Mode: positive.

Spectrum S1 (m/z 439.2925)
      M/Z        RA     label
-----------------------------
  57.9828        29
  60.9698        31
  70.0660       999  C4H8N+
  86.0971       200 C5H12N+
  94.8644        33
  98.0606        46 C5H8NO+
  99.0074        37
 110.0720        43 C5H8N3+
 122.9325        32
 126.0556        38
 183.1498       311 C10H19N2O+
 211.1450       557 C11H19N2O2+
 229.1551       611 C11H21N2O3+
 276.7501        38
 326.2080       625 C16H28N3O4+
 439.2923       214 C22H39N4O5+ (precursor)
What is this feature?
Likely formula C22H38N4O5 ([M+H]+, ion C22H39N4O5+). Class: Polypeptides. Confidence 1.00. RT 311 s.
Structure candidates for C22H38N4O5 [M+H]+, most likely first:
CC(C)CC(N)C(=O)N1CCCC1C(=O)N1CCCC1C(=O)NC(CC(C)C)C(=O)O, p=0.04
CCC(C)C(NC(=O)C1CCCN1C(=O)C1CCCN1C(=O)C(N)CC(C)C)C(=O)O (in silico), p=0.04
CCC(C)C(N)C(=O)N1CCCC1C(=O)N1CCCC1C(=O)NC(C(=O)O)C(C)CC (in silico), p=0.03
CCC(C)C(N)C(=O)N1CCCC1C(=O)N1CCCC1C(=O)NC(CC(C)C)C(=O)O (in silico), p=0.03
not listed, p=0.86

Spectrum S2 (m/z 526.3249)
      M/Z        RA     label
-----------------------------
  63.9781        49
  70.0660       999  C4H8N+
  86.0972       131 C5H12N+
  94.8997        65
  98.0608       105 C5H8NO+
 104.0621        54
 110.0721        85 C5H8N3+
 126.0553        96 C6H8NO2+
 171.1138        64 C8H15N2O2+
 183.1498       419 C10H19N2O+
 199.1080       110 C9H15N2O3+
 203.8765        55
 211.1443       418 C11H19N2O2+
 219.1339        68 C9H19N2O4+
 238.7573        52
 316.1879       345 C14H26N3O5+
 321.8193        55
 346.8789        60
 413.2414       524 C19H33N4O6+
 468.6738        59
 503.5093        59
 526.3228       133 C25H44N5O7+ (precursor)
Best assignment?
Likely formula C25H43N5O7 ([M+H]+, ion C25H44N5O7+). Class: Polypeptides. Confidence 0.98. RT 311 s.
Structure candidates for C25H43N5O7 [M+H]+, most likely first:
CCC(C)C(N)C(=O)N1CCCC1C(=O)N1CCCC1C(=O)NC(C(=O)NC(C(=O)O)C(C)C)C(C)O (in silico), p=0.07
CC(C)CC(N)C(=O)N1CCCC1C(=O)N1CCCC1C(=O)NC(C(=O)NC(C(=O)O)C(C)C)C(C)O (in silico), p=0.05
not listed, p=0.88

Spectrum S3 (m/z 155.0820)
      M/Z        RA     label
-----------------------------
  58.0661       129 C3H8N+ loss of C4H3NO2
  70.0661        92 C4H8N+ loss of C3H3NO2
  81.0708        14
  82.0660        55 C5H8N+ loss of C2H3NO2
  84.0816        19
  86.0606        13
  95.0498        13
  95.0866        16
  96.0449        25
  99.0560        43 C4H7N2O+ loss of C3H4O
  99.0925        50 C5H11N2+ loss of C2O2
 104.9641        14
 109.0653        40
 109.1016        39
 110.0605        14
 113.0715       756 C5H9N2O+ loss of C2H2O
 114.0556       130 C5H8NO2+ loss of C2H3N
 127.0871       186 C6H11N2O+ loss of CO
 128.1076        15
 137.0192        78
 140.9611        13
 155.0820       999 C7H11N2O2+ (precursor)
What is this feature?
Composition C7H11N2O2+; not identified further. Confidence 1.00. RT 315 s.

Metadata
Species: Bacillus amyloliquefaciens
MS platform: Q Exactive
Preparation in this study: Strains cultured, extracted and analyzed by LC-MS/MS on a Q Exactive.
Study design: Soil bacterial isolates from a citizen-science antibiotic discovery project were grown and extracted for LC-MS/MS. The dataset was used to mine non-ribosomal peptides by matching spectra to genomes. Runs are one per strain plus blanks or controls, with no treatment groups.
Run details: strain: GZYCT-4
Data set: Tiny Earth JGI strains Batch 1
